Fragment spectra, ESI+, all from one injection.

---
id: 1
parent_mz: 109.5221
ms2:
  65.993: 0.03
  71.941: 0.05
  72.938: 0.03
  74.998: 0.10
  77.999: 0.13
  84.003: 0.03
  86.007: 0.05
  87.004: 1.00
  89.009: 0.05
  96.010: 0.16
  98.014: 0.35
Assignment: Unknown. Elutes at 5.8 min.

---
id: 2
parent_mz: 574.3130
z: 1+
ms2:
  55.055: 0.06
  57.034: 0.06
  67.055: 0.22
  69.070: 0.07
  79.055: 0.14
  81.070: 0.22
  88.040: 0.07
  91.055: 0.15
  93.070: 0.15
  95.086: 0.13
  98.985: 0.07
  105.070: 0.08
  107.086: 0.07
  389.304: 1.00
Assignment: Ion formula C28H49NO9P+; adduct and structure open. Likely class: Glycerophospholipids. Estimated probability 0.99. Elutes at 5.6 min.
Annotated peaks: m/z 389.304 C25H41O3+ | m/z 107.086 C8H11+ | m/z 105.070 C8H9+ | m/z 98.985 H4O4P+ | m/z 95.086 C7H11+ | m/z 93.070 C7H9+ | m/z 91.055 C7H7+ | m/z 88.040 C3H6NO2+ | m/z 81.070 C6H9+ | m/z 79.055 C6H7+ | m/z 69.070 C5H9+ | m/z 67.055 C5H7+ | m/z 57.034 C3H5O+ | m/z 55.055 C4H7+

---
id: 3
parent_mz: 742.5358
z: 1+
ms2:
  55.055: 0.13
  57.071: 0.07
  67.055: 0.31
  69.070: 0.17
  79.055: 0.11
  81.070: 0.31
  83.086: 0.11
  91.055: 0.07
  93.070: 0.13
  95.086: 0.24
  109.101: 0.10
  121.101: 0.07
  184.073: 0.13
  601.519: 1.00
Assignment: Ion formula C41H77NO8P+; adduct and structure open. Likely class: Glycerophospholipids. Estimated probability 1.00. Elutes at 3.7 min.
Annotated peaks: m/z 601.519 C39H69O4+ | m/z 184.073 C5H15NO4P+ | m/z 121.101 C9H13+ | m/z 109.101 C8H13+ | m/z 95.086 C7H11+ | m/z 93.070 C7H9+ | m/z 91.055 C7H7+ | m/z 83.086 C6H11+ | m/z 81.070 C6H9+ | m/z 79.055 C6H7+ | m/z 69.070 C5H9+ | m/z 67.055 C5H7+ | m/z 57.071 C4H9+ | m/z 55.055 C4H7+

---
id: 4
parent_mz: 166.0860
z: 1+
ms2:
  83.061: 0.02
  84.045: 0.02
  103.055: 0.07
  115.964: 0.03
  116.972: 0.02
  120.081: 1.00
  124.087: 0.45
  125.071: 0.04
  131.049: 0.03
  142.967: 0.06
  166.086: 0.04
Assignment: Best structure, with high confidence: Phenylalanine, NC(Cc1ccccc1)C(=O)O (C9H11NO2, [M+H]+). Estimated probability 0.90. Elutes at 5.6 min.
Structure candidates for C9H11NO2 [M+H]+, most likely first: Phenylalanine, NC(Cc1ccccc1)C(=O)O, p=90% | none of these, p=10%
Annotated peaks: m/z 166.086 C9H12NO2+ (precursor) | m/z 120.081 C8H10N+ phenylalanine immonium | m/z 103.055 C8H7+

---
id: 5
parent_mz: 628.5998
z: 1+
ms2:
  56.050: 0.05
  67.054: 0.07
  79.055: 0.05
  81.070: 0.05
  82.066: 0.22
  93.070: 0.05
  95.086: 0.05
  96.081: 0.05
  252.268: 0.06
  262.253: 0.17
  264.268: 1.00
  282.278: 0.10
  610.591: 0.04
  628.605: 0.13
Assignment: Head-group and chain ions give ceramide: Cer 18:1;O2/24:2, C42H79NO3, [M+H-H2O]+. Elutes at 4.7 min.
Annotated peaks: m/z 628.605 C42H78NO2+ (precursor) | m/z 282.278 C18H36NO+ | m/z 264.268 C18H34N+ | m/z 262.253 C18H32N+ | m/z 252.268 C17H34N+ | m/z 96.081 C6H10N+ | m/z 95.086 C7H11+ | m/z 93.070 C7H9+ | m/z 82.066 C5H8N+ | m/z 81.070 C6H9+ | m/z 79.055 C6H7+ | m/z 67.054 C5H7+ | m/z 56.050 C3H6N+

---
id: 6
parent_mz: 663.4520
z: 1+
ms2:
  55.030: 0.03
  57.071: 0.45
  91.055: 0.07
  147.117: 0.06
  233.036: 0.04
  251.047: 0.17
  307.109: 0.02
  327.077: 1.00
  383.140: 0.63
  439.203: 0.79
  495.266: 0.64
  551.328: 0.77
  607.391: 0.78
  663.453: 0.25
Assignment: Unknown. Elutes at 5.0 min.

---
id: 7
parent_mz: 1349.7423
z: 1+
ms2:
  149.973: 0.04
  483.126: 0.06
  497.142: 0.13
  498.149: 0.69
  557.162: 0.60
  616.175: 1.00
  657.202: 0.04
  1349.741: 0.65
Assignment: Unassigned. Elutes at 5.6 min.

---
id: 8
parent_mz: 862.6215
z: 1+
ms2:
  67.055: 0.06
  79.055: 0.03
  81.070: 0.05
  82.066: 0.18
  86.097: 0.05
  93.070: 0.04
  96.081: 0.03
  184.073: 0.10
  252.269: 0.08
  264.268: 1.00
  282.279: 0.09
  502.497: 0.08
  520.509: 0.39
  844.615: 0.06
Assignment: [M+H]+ of C46H87NO13. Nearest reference: Hex2Cer 18:1;O2/16:0; the fit is partial. Elutes at 3.9 min.
Annotated peaks: m/z 844.615 C46H86NO12+ | m/z 520.509 C34H66NO2+ | m/z 502.497 C34H64NO+ | m/z 282.279 C18H36NO+ | m/z 264.268 C18H34N+ | m/z 252.269 C17H34N+

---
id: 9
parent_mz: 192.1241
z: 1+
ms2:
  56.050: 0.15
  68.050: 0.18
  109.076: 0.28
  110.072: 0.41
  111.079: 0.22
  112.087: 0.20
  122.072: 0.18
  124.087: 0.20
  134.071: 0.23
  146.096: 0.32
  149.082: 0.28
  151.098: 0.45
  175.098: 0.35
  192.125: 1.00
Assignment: Ion formula C9H14N5+; adduct and structure open. Estimated probability 1.00. Elutes at 5.3 min.
Annotated peaks: m/z 192.125 C9H14N5+ (precursor) | m/z 175.098 C9H11N4+ | m/z 151.098 C7H11N4+ | m/z 149.082 C7H9N4+ | m/z 134.071 C7H8N3+ | m/z 124.087 C6H10N3+ | m/z 122.072 C6H8N3+ | m/z 112.087 C5H10N3+ | m/z 110.072 C5H8N3+ | m/z 109.076 C6H9N2+ | m/z 68.050 C4H6N+ | m/z 56.050 C3H6N+

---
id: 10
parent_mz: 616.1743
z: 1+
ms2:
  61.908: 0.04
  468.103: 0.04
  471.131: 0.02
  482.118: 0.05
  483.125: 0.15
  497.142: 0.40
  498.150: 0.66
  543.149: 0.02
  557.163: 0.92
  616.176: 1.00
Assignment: Unassigned. Elutes at 4.2 min.

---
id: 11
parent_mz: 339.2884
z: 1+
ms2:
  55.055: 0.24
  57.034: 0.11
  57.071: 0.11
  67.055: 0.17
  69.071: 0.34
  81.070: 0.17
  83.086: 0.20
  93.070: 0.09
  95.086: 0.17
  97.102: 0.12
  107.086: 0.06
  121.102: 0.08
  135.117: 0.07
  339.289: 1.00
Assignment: Ion formula C21H39O3+; adduct and structure open. May be an in-source fragment. Estimated probability 1.00. Elutes at 5.6 min.
Annotated peaks: m/z 339.289 C21H39O3+ (precursor) | m/z 135.117 C10H15+ | m/z 121.102 C9H13+ | m/z 107.086 C8H11+ | m/z 97.102 C7H13+ | m/z 95.086 C7H11+ | m/z 93.070 C7H9+ | m/z 83.086 C6H11+ | m/z 81.070 C6H9+ | m/z 69.071 C5H9+ | m/z 67.055 C5H7+ | m/z 57.071 C4H9+ | m/z 57.034 C3H5O+ | m/z 55.055 C4H7+

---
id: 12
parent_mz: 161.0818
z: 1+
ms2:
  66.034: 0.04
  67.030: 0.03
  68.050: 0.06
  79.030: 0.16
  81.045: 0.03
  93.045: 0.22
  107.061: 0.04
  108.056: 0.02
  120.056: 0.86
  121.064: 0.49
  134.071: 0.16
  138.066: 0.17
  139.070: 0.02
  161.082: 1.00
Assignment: Ion formula C8H9N4+; adduct and structure open. Estimated probability 1.00. Elutes at 5.1 min.
Annotated peaks: m/z 161.082 C8H9N4+ (precursor) | m/z 134.071 C7H8N3+ | m/z 121.064 C6H7N3+• | m/z 120.056 C6H6N3+ | m/z 107.061 C6H7N2+ | m/z 93.045 C5H5N2+ | m/z 79.030 C4H3N2+ | m/z 68.050 C4H6N+ | m/z 66.034 C4H4N+

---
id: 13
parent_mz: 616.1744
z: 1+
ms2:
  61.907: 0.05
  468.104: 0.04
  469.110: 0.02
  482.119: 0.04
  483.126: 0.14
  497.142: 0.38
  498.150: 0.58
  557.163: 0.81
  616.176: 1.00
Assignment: Unknown. Elutes at 3.9 min.

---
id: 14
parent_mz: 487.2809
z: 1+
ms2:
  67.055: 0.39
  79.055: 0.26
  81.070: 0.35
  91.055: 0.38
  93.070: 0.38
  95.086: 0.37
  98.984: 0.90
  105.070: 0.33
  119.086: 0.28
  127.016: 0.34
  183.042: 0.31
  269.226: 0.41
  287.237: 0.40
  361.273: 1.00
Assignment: Ion C25H44O7P+, likely [M+H]+ of C25H43O7P; structure open. Likely class: Glycerophospholipids. Estimated probability 0.97. Elutes at 3.9 min.
Structure candidates for C25H43O7P [M+H]+, most likely first: CCCCCC=CCC=CCC=CCC=CCCCC(=O)OCC(O)COP(=O)(O)OCC (in silico), p=17% | CCCCCC=CCC=CCC=CCC=CCCCC(=O)OC(CO)COP(=O)(O)OCC (in silico), p=4% | none of these, p=79%
Annotated peaks: m/z 361.273 C23H37O3+ | m/z 287.237 C20H31O+ | m/z 269.226 C20H29+ | m/z 183.042 C5H12O5P+ | m/z 127.016 C2H8O4P+ | m/z 119.086 C9H11+ | m/z 105.070 C8H9+ | m/z 98.984 H4O4P+ | m/z 95.086 C7H11+ | m/z 93.070 C7H9+ | m/z 91.055 C7H7+ | m/z 81.070 C6H9+ | m/z 79.055 C6H7+ | m/z 67.055 C5H7+

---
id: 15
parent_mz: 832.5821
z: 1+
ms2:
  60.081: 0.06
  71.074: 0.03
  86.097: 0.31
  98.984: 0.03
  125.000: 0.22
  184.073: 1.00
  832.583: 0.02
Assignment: phosphatidylcholine; PC 40:7; C48H82NO8P; [M+H]+. Elutes at 3.9 min.
Annotated peaks: m/z 832.583 C48H83NO8P+ (precursor) | m/z 184.073 C5H15NO4P+ | m/z 125.000 C2H6O4P+ | m/z 86.097 C5H12N+ | m/z 60.081 C3H10N+

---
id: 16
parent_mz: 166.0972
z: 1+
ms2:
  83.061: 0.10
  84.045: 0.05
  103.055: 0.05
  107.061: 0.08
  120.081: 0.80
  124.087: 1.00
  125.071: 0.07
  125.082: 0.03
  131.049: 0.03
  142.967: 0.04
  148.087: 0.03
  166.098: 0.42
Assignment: Ion formula C8H12N3O+; adduct and structure open. Estimated probability 0.94. Elutes at 5.5 min.
Annotated peaks: m/z 166.098 C8H12N3O+ (precursor) | m/z 125.071 C6H9N2O+ | m/z 124.087 C6H10N3+ | m/z 107.061 C6H7N2+ | m/z 84.045 C4H6NO+ | m/z 83.061 C4H7N2+

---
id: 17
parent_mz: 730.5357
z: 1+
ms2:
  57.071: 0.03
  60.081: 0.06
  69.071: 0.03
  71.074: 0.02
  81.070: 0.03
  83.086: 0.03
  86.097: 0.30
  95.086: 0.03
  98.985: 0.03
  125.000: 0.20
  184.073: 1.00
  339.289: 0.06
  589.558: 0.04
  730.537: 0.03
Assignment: PC 32:2, C40H76NO8P, [M+H]+; phosphatidylcholine by its class-specific fragments. Elutes at 3.8 min.
Annotated peaks: m/z 730.537 C40H77NO8P+ (precursor) | m/z 339.289 C21H39O3+ | m/z 184.073 C5H15NO4P+ | m/z 125.000 C2H6O4P+ | m/z 86.097 C5H12N+ | m/z 60.081 C3H10N+

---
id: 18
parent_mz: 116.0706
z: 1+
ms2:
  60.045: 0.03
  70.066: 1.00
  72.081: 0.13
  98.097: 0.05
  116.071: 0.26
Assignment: Best structure, with high confidence: Proline, O=C(O)C1CCCN1 (C5H9NO2, [M+H]+). Estimated probability 0.96. Elutes at 4.6 min.
Structure candidates for C5H9NO2 [M+H]+, most likely first: Proline, O=C(O)C1CCCN1, p=96% | none of these, p=4%
Annotated peaks: m/z 116.071 C5H10NO2+ (precursor) | m/z 72.081 C4H10N+ | m/z 70.066 C4H8N+ pyrrolinium (proline/pyrrolidine immonium)

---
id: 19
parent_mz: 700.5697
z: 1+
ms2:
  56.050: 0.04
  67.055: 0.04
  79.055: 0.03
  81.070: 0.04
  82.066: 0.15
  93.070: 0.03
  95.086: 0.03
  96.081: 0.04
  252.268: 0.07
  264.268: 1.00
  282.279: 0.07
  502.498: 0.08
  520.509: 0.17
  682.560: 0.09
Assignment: HexCer 18:1;O2/16:0, C40H77NO8, [M+H]+; hexosylceramide by its class-specific fragments. Elutes at 3.8 min.
Annotated peaks: m/z 682.560 C40H76NO7+ | m/z 520.509 C34H66NO2+ | m/z 502.498 C34H64NO+ | m/z 282.279 C18H36NO+ | m/z 264.268 C18H34N+ | m/z 252.268 C17H34N+ | m/z 82.066 C5H8N+ | m/z 67.055 C5H7+

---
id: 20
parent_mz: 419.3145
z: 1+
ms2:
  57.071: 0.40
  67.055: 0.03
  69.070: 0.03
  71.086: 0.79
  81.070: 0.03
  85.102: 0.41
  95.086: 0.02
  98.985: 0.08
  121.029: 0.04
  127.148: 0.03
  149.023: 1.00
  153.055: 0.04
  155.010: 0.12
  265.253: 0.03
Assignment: Ion C26H43O4+; neutral C26H42O4, RDBE 6; structure open. Elutes at 3.7 min.
Annotated peaks: m/z 153.055 C8H9O3+ | m/z 149.023 C8H5O3+ | m/z 121.029 C7H5O2+ | m/z 85.102 C6H13+ | m/z 71.086 C5H11+ | m/z 57.071 C4H9+

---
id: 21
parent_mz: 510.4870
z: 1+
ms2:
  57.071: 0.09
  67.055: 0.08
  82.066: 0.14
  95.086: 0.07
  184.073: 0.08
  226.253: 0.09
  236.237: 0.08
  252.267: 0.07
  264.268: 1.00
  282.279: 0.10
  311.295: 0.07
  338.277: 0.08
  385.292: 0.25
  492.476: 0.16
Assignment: ceramide; Cer 18:1;O2/14:0; C32H63NO3; [M+H]+. Double-bond positions are not determined. Elutes at 3.9 min.
Annotated peaks: m/z 311.295 C20H39O2+ | m/z 282.279 C18H36NO+ | m/z 264.268 C18H34N+ | m/z 236.237 C16H30N+ | m/z 226.253 C15H32N+ | m/z 95.086 C7H11+ | m/z 82.066 C5H8N+ | m/z 67.055 C5H7+ | m/z 57.071 C4H9+

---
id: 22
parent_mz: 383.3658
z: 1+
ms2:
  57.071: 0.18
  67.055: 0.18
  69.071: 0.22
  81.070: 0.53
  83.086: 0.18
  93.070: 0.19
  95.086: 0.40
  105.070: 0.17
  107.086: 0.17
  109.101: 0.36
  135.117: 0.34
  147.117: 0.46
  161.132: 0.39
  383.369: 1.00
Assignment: Ion formula C28H47+; adduct and structure open. Estimated probability 1.00. Elutes at 4.0 min.
Structure candidates, most likely first: Campesterol, CC(C)C(C)CCC(C)C1CCC2C3CC=C4CC(O)CCC4(C)C3CCC12C as [M+H-H2O]+, p=26% | 6alpha-hydroxycampestanol, CC(C)C(C)CCC(C)C1CCC2C3CC(O)C4CC(O)CCC4(C)C3CCC12C as [M+H-2H2O]+, p=4% | none of these, p=70%
Annotated peaks: m/z 383.369 C28H47+ (precursor) | m/z 161.132 C12H17+ | m/z 147.117 C11H15+ | m/z 135.117 C10H15+ | m/z 109.101 C8H13+ | m/z 107.086 C8H11+ | m/z 105.070 C8H9+ | m/z 95.086 C7H11+ | m/z 93.070 C7H9+ | m/z 83.086 C6H11+ | m/z 81.070 C6H9+ | m/z 69.071 C5H9+ | m/z 67.055 C5H7+ | m/z 57.071 C4H9+

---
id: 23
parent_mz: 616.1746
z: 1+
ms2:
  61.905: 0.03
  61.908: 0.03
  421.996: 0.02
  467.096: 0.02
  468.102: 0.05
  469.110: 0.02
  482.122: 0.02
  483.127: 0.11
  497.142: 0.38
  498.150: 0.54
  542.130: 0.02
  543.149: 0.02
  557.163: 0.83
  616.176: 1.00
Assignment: Unknown. Elutes at 4.4 min.

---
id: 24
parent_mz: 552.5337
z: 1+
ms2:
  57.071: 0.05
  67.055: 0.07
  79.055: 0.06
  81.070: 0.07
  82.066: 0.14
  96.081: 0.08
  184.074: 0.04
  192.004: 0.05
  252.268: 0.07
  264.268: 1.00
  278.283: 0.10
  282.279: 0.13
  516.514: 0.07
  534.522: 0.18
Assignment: Head-group and chain ions give ceramide: Cer 18:1;O2/17:0, C35H69NO3, [M+H]+. Double-bond positions are not determined. Elutes at 4.2 min.
Annotated peaks: m/z 516.514 C35H66NO+ | m/z 282.279 C18H36NO+ | m/z 264.268 C18H34N+ | m/z 252.268 C17H34N+ | m/z 96.081 C6H10N+ | m/z 82.066 C5H8N+ | m/z 81.070 C6H9+ | m/z 79.055 C6H7+ | m/z 67.055 C5H7+ | m/z 57.071 C4H9+

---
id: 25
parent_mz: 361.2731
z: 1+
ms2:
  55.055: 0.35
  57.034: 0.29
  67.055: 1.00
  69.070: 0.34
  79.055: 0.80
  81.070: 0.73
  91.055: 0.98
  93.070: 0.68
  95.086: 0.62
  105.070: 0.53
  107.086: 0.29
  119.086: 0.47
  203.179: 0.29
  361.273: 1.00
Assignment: Ion formula C23H37O3+; adduct and structure open. Estimated probability 1.00. Elutes at 5.9 min.
Annotated peaks: m/z 361.273 C23H37O3+ (precursor) | m/z 203.179 C15H23+ | m/z 119.086 C9H11+ | m/z 107.086 C8H11+ | m/z 105.070 C8H9+ | m/z 95.086 C7H11+ | m/z 93.070 C7H9+ | m/z 91.055 C7H7+ | m/z 81.070 C6H9+ | m/z 79.055 C6H7+ | m/z 69.070 C5H9+ | m/z 67.055 C5H7+ | m/z 57.034 C3H5O+ | m/z 55.055 C4H7+

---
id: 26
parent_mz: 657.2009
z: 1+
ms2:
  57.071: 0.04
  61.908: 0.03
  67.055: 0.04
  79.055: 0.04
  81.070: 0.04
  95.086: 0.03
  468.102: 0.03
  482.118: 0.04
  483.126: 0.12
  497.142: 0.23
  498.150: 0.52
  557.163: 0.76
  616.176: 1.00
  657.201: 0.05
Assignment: Not annotated. Elutes at 3.9 min.

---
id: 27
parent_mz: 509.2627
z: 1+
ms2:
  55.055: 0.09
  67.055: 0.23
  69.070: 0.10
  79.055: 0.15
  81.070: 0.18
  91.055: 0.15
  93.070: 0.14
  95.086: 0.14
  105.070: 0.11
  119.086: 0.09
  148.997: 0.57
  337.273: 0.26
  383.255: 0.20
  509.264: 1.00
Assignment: Ion C25H43NaO7P+, likely [M+Na]+ of C25H43O7P; structure open. Another ion of the same compound would help confirm this. Estimated probability 0.92. Elutes at 3.9 min.
Annotated peaks: m/z 509.264 C25H43NaO7P+ (precursor) | m/z 148.997 C2H7NaO4P+ | m/z 119.086 C9H11+ | m/z 105.070 C8H9+ | m/z 95.086 C7H11+ | m/z 93.070 C7H9+ | m/z 91.055 C7H7+ | m/z 81.070 C6H9+ | m/z 79.055 C6H7+ | m/z 69.070 C5H9+ | m/z 67.055 C5H7+ | m/z 55.055 C4H7+

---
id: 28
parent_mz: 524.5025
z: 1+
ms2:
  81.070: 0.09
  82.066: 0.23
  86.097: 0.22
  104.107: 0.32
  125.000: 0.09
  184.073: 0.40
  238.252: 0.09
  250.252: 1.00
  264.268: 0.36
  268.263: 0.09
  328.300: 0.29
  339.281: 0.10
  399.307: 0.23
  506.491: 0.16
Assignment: ceramide; Cer 33:1;O2; C33H65NO3; [M+H]+. Only the total of carbons and double bonds is known. Elutes at 4.0 min.
Annotated peaks: m/z 268.263 C17H34NO+ | m/z 264.268 C18H34N+ | m/z 250.252 C17H32N+ | m/z 82.066 C5H8N+ | m/z 81.070 C6H9+

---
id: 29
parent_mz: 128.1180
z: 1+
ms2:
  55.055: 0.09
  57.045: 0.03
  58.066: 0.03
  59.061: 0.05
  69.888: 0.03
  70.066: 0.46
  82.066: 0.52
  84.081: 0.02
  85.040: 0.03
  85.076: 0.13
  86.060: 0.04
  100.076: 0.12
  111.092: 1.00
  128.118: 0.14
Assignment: Ion C6H14N3+, likely [M+H]+ of C6H13N3; structure open. Estimated probability 0.89. Elutes at 5.2 min.
Structure candidates for C6H13N3 [M+H]+, most likely first: 2-(2-methyl-4,5-dihydroimidazol-1-yl)ethanamine, CC1=NCCN1CCN, p=23% | (2-methyl-1,4,5,6-tetrahydropyrimidin-6-yl)methanamine, CC1=NCCC(CN)N1, p=6% | 2,6-dimethyl-1,4,5,6-tetrahydropyrimidin-4-amine, CC1=NC(N)CC(C)N1, p=4% | none of these, p=67%
Annotated peaks: m/z 128.118 C6H14N3+ (precursor) | m/z 111.092 C6H11N2+ | m/z 85.076 C4H9N2+ | m/z 82.066 C5H8N+ | m/z 70.066 C4H8N+ | m/z 59.061 C2H7N2+ | m/z 55.055 C4H7+

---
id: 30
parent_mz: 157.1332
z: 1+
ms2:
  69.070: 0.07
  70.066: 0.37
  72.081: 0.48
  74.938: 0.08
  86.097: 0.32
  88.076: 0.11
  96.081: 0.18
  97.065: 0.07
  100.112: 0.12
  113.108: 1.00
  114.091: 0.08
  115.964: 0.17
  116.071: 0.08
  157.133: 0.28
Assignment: Ion formula C8H17N2O+; adduct and structure open. Estimated probability 0.99. Elutes at 4.3 min.
Annotated peaks: m/z 157.133 C8H17N2O+ (precursor) | m/z 114.091 C6H12NO+ | m/z 113.108 C6H13N2+ | m/z 100.112 C6H14N+ | m/z 97.065 C6H9O+ | m/z 96.081 C6H10N+ | m/z 88.076 C4H10NO+ | m/z 86.097 C5H12N+ | m/z 72.081 C4H10N+ | m/z 70.066 C4H8N+ | m/z 69.070 C5H9+

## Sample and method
Sample origin: Golden Syrian hamster
Mass spectrometer: Q Exactive Plus
Preparation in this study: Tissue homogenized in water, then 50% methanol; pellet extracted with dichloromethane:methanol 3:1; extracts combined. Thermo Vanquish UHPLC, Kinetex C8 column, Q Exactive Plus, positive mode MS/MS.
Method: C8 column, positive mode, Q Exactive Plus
Health: infected with Leishmania donovani
Treatment: no antibiotics
Material: spleen
Project: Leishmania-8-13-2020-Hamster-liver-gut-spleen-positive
